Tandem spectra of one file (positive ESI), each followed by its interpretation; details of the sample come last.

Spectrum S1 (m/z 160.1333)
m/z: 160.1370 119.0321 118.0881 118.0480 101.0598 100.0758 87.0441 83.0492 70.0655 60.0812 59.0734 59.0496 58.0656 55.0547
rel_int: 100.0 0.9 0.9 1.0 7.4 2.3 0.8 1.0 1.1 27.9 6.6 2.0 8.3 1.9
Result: Level 3: C8H17NO2 | [M+H]+ | Valine betaine or isomer | C[N+](C)(C)C(C(=O)[O-])C(C)C. Belongs to Carboxylic acids and derivatives. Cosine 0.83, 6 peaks. Observed at 20 s.
Peak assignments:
- 55.0547 C4H7+ loss of C4H11NO2
- 58.0656 C3H8N+ loss of C5H10O2
- 59.0496 C3H7O+ loss of C5H11NO
- 60.0812 C3H10N+ loss of C5H8O2
- 101.0598 C5H9O2+ loss of C3H9N

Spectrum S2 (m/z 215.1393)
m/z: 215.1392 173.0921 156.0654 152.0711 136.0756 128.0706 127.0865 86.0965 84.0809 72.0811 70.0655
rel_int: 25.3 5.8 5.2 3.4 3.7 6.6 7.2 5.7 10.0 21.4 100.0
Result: C10H19N2O3+; most likely C10H18N2O3 as [M+H]+. No structure assigned. Likely class: Carboxylic acids and derivatives. Observed at 24 s.
Possible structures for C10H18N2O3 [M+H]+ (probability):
- H-Pro-Val-OH, CC(C)C(NC(=O)C1CCCN1)C(=O)O (0.19)
- other (0.81)
Peak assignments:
- 70.0655 C4H8N+ loss of C6H11NO3
- 72.0811 C4H10N+ loss of C6H9NO3
- 84.0809 C5H10N+ loss of C5H9NO3
- 86.0965 C5H12N+ loss of C5H7NO3
- 127.0865 C6H11N2O+ loss of C4H8O2
- 128.0706 C6H10NO2+ loss of C4H9NO
- 156.0654 C7H10NO3+ loss of C3H9N
- 173.0921 C7H13N2O3+ loss of C3H6
- 215.1392 precursor

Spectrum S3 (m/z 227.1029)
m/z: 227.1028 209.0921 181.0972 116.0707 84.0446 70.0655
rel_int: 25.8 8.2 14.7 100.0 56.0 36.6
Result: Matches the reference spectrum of PyroGlu-Pro. Formula C10H14N2O4, ion [M+H]+, structure O=C1CCC(C(=O)N2CCCC2C(=O)O)N1. Belongs to Organic acids and derivatives > Carboxylic acids and derivatives. Observed at 30 s.
Peak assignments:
- 70.0655 C4H8N+ pyrrolinium (proline/pyrrolidine immonium)
- 84.0446 C4H6NO+ (piece *C1CCC(=O)N1)
- 116.0707 C5H10NO2+ loss of C5H5NO2
- 181.0972 C9H13N2O2+ loss of CH2O2
- 209.0921 C10H13N2O3+ loss of H2O
- 227.1028 precursor

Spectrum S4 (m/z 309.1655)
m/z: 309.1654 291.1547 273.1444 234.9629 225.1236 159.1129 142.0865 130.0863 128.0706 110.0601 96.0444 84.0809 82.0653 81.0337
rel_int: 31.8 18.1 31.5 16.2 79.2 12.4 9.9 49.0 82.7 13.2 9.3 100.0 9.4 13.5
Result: Putatively fructosyl-lysine (C12H24N2O7, [M+H]+): NC(CCCCNCC(=O)C(O)C(O)C(O)CO)C(=O)O. Observed at 15 s.
Peak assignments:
- 81.0337 C5H5O+
- 82.0653 C5H8N+
- 84.0809 C5H10N+
- 96.0444 C5H6NO+
- 110.0601 C6H8NO+ loss of C6H17NO6
- 128.0706 C6H10NO2+ loss of C6H15NO5
- 130.0863 C6H12NO2+ (piece *CCCCC(N)C(=O)O)
- 159.1129 C7H15N2O2+ (piece *CNCCCCC(N)C(=O)O)
- 225.1236 C11H17N2O3+ loss of CH8O4
- 273.1444 C12H21N2O5+ loss of 2 H2O
- 291.1547 C12H23N2O6+ loss of H2O
- 309.1654 precursor

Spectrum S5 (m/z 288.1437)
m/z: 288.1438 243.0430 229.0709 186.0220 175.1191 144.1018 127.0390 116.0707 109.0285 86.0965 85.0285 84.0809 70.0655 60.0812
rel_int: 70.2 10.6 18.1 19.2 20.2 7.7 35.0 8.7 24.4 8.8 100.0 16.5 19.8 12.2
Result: The ion is C13H22NO6+. Likely class: Fatty Acyls. Observed at 26 s.
Peak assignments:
- 60.0812 C3H10N+
- 70.0655 C4H8N+
- 84.0809 C5H10N+
- 85.0285 C4H5O2+
- 86.0965 C5H12N+
- 109.0285 C6H5O2+ loss of C7H17NO4
- 116.0707 C5H10NO2+ loss of C8H12O4
- 127.0390 C6H7O3+ loss of C7H15NO3
- 144.1018 C7H14NO2+ loss of C6H8O4
- 229.0709 C10H13O6+ loss of C3H9N
- 288.1438 precursor

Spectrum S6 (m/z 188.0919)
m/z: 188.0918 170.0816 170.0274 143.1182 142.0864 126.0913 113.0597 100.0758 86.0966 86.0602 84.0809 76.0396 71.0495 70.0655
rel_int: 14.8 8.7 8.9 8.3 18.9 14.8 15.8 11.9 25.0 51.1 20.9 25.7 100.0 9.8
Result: Best ion formula, uncertain: C8H14NO4+. Another ion of the same compound would help confirm this. Observed at 31 s.
Peak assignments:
- 70.0655 C4H8N+ loss of C4H6O4
- 71.0495 C4H7O+ loss of C4H7NO3
- 76.0396 C2H6NO2+ loss of C6H8O2
- 84.0809 C5H10N+ loss of C3H4O4
- 86.0602 C4H8NO+ loss of C4H6O3
- 86.0966 C5H12N+ loss of C3H2O4
- 100.0758 C5H10NO+ loss of C3H4O3
- 113.0597 C6H9O2+ loss of C2H5NO2
- 126.0913 C7H12NO+ loss of CH2O3
- 142.0864 C7H12NO2+ loss of CH2O2
- 170.0816 C8H12NO3+ loss of H2O
- 188.0918 precursor

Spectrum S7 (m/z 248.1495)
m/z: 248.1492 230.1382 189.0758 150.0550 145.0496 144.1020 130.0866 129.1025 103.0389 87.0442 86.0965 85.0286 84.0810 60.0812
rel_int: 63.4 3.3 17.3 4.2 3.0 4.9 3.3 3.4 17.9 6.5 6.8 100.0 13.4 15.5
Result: acylcarnitine; CAR 4:0;O; C11H21NO5; [M+H]+. Observed at 22 s.
Peak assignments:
- 60.0812 C3H10N+ loss of C8H12O5
- 84.0810 C5H10N+ loss of C6H12O5
- 85.0286 C4H5O2+ loss of C7H17NO3
- 86.0965 C5H12N+ loss of C6H10O5
- 87.0442 C4H7O2+ loss of C7H15NO3
- 103.0389 C4H7O3+ loss of C7H15NO2
- 144.1020 C7H14NO2+ loss of C4H8O3
- 150.0550 C8H8NO2+ loss of C3H14O3
- 189.0758 C8H13O5+ loss of C3H9N
- 248.1492 precursor

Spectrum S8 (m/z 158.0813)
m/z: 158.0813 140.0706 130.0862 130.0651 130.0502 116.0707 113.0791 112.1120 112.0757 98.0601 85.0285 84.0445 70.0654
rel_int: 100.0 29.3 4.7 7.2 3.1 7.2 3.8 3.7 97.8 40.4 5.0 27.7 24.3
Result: The ion is C7H12NO3+. Likely class: Carboxylic acids and derivatives. Observed at 31 s.
Possible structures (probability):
- 2-(ethylamino)pentanedioic acid, CCNC(CCC(=O)O)C(=O)O as [M+H-H2O]+ (0.10)
- 1-ethyl-5-oxopyrrolidine-2-carboxylic acid, CCN1C(=O)CCC1C(=O)O as [M+H]+ (0.06)
- other (0.84)
Peak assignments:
- 70.0654 C4H8N+ loss of C3H4O3
- 84.0445 C4H6NO+ loss of C3H6O2
- 85.0285 C4H5O2+ loss of C3H7NO
- 98.0601 C5H8NO+ loss of C2H4O2
- 112.0757 C6H10NO+ loss of CH2O2
- 116.0707 C5H10NO2+ loss of C2H2O
- 130.0862 C6H12NO2+ loss of CO
- 140.0706 C7H10NO2+ loss of H2O
- 158.0813 precursor

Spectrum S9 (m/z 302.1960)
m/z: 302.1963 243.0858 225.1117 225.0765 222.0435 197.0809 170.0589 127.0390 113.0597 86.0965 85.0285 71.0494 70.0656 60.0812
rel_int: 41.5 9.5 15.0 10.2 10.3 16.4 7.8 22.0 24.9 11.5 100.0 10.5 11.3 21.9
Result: Lipid: CAR 8:1;O (C15H27NO5, [M+H]+). Observed at 33 s.
Peak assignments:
- 60.0812 C3H10N+
- 70.0656 C4H8N+
- 71.0494 C4H7O+
- 85.0285 C4H5O2+
- 86.0965 C5H12N+
- 113.0597 C6H9O2+ loss of C9H19NO3
- 127.0390 C6H7O3+ loss of C9H21NO2
- 225.1117 C12H17O4+ loss of C3H11NO
- 302.1963 precursor

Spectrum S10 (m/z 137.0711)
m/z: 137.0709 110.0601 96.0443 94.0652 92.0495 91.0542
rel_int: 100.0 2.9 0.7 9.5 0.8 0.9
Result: The ion is C7H9N2O+. Observed at 16 s.
Peak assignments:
- 92.0495 C6H6N+ loss of CH3NO
- 94.0652 C6H8N+ loss of HNCO
- 96.0443 C5H6NO+ loss of C2H3N
- 110.0601 C6H8NO+ loss of HCN
- 137.0709 precursor

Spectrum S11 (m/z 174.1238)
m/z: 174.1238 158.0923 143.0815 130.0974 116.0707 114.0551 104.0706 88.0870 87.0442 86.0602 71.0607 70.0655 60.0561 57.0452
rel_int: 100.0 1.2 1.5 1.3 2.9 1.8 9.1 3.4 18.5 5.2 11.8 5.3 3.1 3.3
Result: Level 3: related to the [M+H]+ ion of Symmetric dimethylarginine, CN=C(NC)NCCCC(N)C(=O)O, with -CH3N (-29.0265 Da). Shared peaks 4, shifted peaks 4. Formula C7H15N3O2, [M+H]+. The formula is firmer than the structure. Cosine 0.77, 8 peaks. Observed at 20 s.
Peak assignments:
- 57.0452 C2H5N2+ loss of C5H11NO2
- 70.0655 C4H8N+ loss of C3H8N2O2
- 71.0607 C3H7N2+ loss of C4H9NO2
- 86.0602 C4H8NO+ loss of C3H8N2O
- 87.0442 C4H7O2+ loss of C3H9N3
- 88.0870 C3H10N3+ loss of C4H6O2
- 104.0706 C4H10NO2+ loss of C3H6N2
- 116.0707 C5H10NO2+ loss of C2H6N2
- 143.0815 C6H11N2O2+ loss of CH5N
- 174.1238 precursor

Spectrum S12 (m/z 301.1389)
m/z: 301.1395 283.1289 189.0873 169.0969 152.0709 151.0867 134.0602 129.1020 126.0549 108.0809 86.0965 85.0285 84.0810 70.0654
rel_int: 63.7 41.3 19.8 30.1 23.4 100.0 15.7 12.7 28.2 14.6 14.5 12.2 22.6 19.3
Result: C13H21N2O6+; most likely C13H20N2O6 as [M+H]+. No structure assigned. Observed at 25 s.
Peak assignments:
- 70.0654 C4H8N+
- 84.0810 C5H10N+
- 85.0285 C4H5O2+
- 86.0965 C5H12N+
- 108.0809 C7H10N+ loss of C6H11NO6
- 126.0549 C6H8NO2+ loss of C7H13NO4
- 129.1020 C6H13N2O+ loss of C7H8O5
- 134.0602 C8H8NO+ loss of C5H13NO5
- 151.0867 C8H11N2O+ loss of C5H10O5
- 152.0709 C8H10NO2+ loss of C5H11NO4
- 169.0969 C8H13N2O2+ loss of C5H8O4
- 189.0873 C7H13N2O4+ loss of C6H8O2
- 283.1289 C13H19N2O5+ loss of H2O
- 301.1395 precursor

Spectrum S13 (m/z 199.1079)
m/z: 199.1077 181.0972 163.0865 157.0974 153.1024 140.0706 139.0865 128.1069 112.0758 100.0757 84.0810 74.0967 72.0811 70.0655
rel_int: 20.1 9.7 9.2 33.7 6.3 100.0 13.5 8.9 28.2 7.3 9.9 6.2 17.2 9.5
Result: The ion is C9H15N2O3+. Observed at 29 s.
Peak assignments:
- 70.0655 C4H8N+ loss of C5H7NO3
- 72.0811 C4H10N+ loss of C5H5NO3
- 74.0967 C4H12N+ loss of C5H3NO3
- 84.0810 C5H10N+ loss of C4H5NO3
- 100.0757 C5H10NO+ loss of C4H5NO2
- 112.0758 C6H10NO+ loss of C3H5NO2
- 128.1069 C7H14NO+ loss of C2HNO2
- 139.0865 C7H11N2O+ loss of C2H4O2
- 140.0706 C7H10NO2+ loss of C2H5NO
- 153.1024 C8H13N2O+ loss of CH2O2
- 157.0974 C7H13N2O2+ loss of C2H2O
- 163.0865 C9H11N2O+ loss of 2 H2O
- 181.0972 C9H13N2O2+ loss of H2O
- 199.1077 precursor

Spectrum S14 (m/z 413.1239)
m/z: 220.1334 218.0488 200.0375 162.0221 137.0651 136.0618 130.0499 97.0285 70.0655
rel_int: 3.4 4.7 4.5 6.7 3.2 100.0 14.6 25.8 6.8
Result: C15H21N6O6S+; most likely C15H20N6O6S as [M+H]+. No structure assigned. Likely class: 5'-deoxyribonucleosides. Observed at 28 s.
Possible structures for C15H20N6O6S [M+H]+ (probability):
- CC(=O)NC(CSCC1OC(n2cnc3c(N)ncnc32)C(O)C1O)C(=O)O (in silico) (0.22)
- other (0.78)
Peak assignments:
- 70.0655 C4H8N+
- 97.0285 C5H5O2+
- 130.0499 C5H8NO3+
- 136.0618 C5H6N5+
- 162.0221 C5H8NO3S+
- 200.0375 C8H10NO3S+

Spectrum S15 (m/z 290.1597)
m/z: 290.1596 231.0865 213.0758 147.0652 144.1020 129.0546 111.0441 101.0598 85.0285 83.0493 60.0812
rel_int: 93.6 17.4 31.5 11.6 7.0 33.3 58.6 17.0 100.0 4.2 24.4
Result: C13H23NO6, seen as [M+H]+: CAR 6:1;O2. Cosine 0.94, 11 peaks. Observed at 29 s.
Peak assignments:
- 60.0812 C3H10N+
- 83.0493 C5H7O+
- 85.0285 C4H5O2+
- 101.0598 C5H9O2+ loss of C8H15NO4
- 111.0441 C6H7O2+ loss of C7H17NO4
- 129.0546 C6H9O3+ loss of C7H15NO3
- 144.1020 C7H14NO2+ loss of C6H10O4
- 213.0758 C10H13O5+ loss of C3H11NO
- 231.0865 C10H15O6+ loss of C3H9N
- 290.1596 precursor

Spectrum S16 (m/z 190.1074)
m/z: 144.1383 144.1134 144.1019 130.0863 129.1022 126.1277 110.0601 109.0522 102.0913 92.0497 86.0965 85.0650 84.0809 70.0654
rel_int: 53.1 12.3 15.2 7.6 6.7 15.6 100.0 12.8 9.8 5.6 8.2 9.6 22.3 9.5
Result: The ion is C8H16NO4+. Observed at 27 s.
Peak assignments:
- 70.0654 C4H8N+ loss of C4H8O4
- 84.0809 C5H10N+ loss of C3H6O4
- 85.0650 C5H9O+ loss of C3H7NO3
- 86.0965 C5H12N+ loss of C3H4O4
- 92.0497 C6H6N+ loss of C2H10O4
- 102.0913 C5H12NO+ loss of C3H4O3
- 109.0522 C6H7NO+•
- 110.0601 C6H8NO+ loss of C2H8O3
- 130.0863 C6H12NO2+ loss of C2H4O2
- 144.1019 C7H14NO2+ loss of CH2O2

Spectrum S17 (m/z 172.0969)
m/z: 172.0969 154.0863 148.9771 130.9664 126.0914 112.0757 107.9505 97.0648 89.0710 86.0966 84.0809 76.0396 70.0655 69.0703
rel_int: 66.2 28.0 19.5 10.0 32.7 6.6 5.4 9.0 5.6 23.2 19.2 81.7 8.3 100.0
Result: The ion is C8H14NO3+. Likely class: Carboxylic acids and derivatives. Observed at 30 s.
Peak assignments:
- 69.0703 C5H9+ loss of C3H5NO3
- 70.0655 C4H8N+ loss of C4H6O3
- 76.0396 C2H6NO2+ loss of C6H8O
- 84.0809 C5H10N+ loss of C3H4O3
- 86.0966 C5H12N+ loss of C3H2O3
- 97.0648 C6H9O+ loss of C2H5NO2
- 112.0757 C6H10NO+ loss of C2H4O2
- 126.0914 C7H12NO+ loss of CH2O2
- 154.0863 C8H12NO2+ loss of H2O
- 172.0969 precursor

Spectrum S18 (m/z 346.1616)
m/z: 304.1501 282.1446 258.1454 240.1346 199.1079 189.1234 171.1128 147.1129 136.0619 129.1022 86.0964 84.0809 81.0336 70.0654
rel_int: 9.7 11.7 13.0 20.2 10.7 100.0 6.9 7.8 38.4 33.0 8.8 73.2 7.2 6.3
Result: C14H24N3O7+; most likely C14H23N3O7 as [M+H]+. No structure assigned. Observed at 28 s.
Possible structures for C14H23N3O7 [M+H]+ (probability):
- CC(=O)NCCCCC(NC(=O)C(CC(=O)O)NC(C)=O)C(=O)O (in silico) (0.11)
- CC(=O)NC(CCCCNC(=O)CC(NC(C)=O)C(=O)O)C(=O)O (in silico) (0.03)
- other (0.86)
Peak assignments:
- 70.0654 C4H8N+
- 81.0336 C5H5O+
- 84.0809 C5H10N+
- 86.0964 C5H12N+
- 129.1022 C6H13N2O+
- 147.1129 C6H15N2O2+ loss of C8H9NO5
- 171.1128 C8H15N2O2+ loss of C6H9NO5
- 189.1234 C8H17N2O3+ loss of C6H7NO4
- 199.1079 C9H15N2O3+ loss of C5H9NO4
- 240.1346 C11H18N3O3+ loss of C3H6O4
- 258.1454 C11H20N3O4+ loss of C3H4O3
- 282.1446 C13H20N3O4+ loss of CH2O2 + H2O
- 304.1501 C12H22N3O6+ loss of C2H2O

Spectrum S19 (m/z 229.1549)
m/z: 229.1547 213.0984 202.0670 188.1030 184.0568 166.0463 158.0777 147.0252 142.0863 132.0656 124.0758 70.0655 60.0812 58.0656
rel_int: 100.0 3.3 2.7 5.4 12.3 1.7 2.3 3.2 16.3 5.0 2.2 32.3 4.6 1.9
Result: The ion is C11H21N2O3+. Observed at 17 s.
Possible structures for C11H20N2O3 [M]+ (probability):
- Tmap, CC(C(=O)N1CCCC1C(=O)[O-])[N+](C)(C)C (0.30)
- other (0.70)
Peak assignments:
- 58.0656 C3H8N+ loss of C8H13NO3
- 60.0812 C3H10N+ loss of C8H11NO3
- 70.0655 C4H8N+ loss of C7H13NO3
- 124.0758 C7H10NO+ loss of C4H11NO2
- 132.0656 C5H10NO3+ loss of C6H11N
- 142.0863 C7H12NO2+ loss of C4H9NO
- 229.1547 precursor

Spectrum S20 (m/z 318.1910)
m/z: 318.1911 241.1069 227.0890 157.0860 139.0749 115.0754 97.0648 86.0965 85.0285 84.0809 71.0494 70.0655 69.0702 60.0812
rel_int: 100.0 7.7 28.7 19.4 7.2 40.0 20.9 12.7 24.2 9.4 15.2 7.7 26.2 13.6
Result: Level 3: CAR 8:1;O2 | C15H27NO6 | [M+H]+. Observed at 34 s.
Peak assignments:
- 60.0812 C3H10N+
- 69.0702 C5H9+
- 70.0655 C4H8N+
- 71.0494 C4H7O+
- 84.0809 C5H10N+
- 85.0285 C4H5O2+
- 86.0965 C5H12N+
- 97.0648 C6H9O+
- 115.0754 C6H11O2+
- 139.0749 C8H11O2+ loss of C7H17NO4
- 157.0860 C8H13O3+ loss of C7H15NO3
- 241.1069 C12H17O5+ loss of C3H11NO
- 318.1911 precursor

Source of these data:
Source: Mus musculus
Mass spectrometer: Q Exactive
Study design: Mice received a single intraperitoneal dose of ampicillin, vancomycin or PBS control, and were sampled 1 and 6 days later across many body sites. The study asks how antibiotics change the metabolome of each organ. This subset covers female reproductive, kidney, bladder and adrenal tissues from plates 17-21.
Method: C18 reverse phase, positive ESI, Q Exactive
Sex: female
Extract: methanol-water (1:1)
Material: kidney
Title: ABX 3D Mouse Plates 17-21
Keywords: Antibiotics, mouse models
Accession: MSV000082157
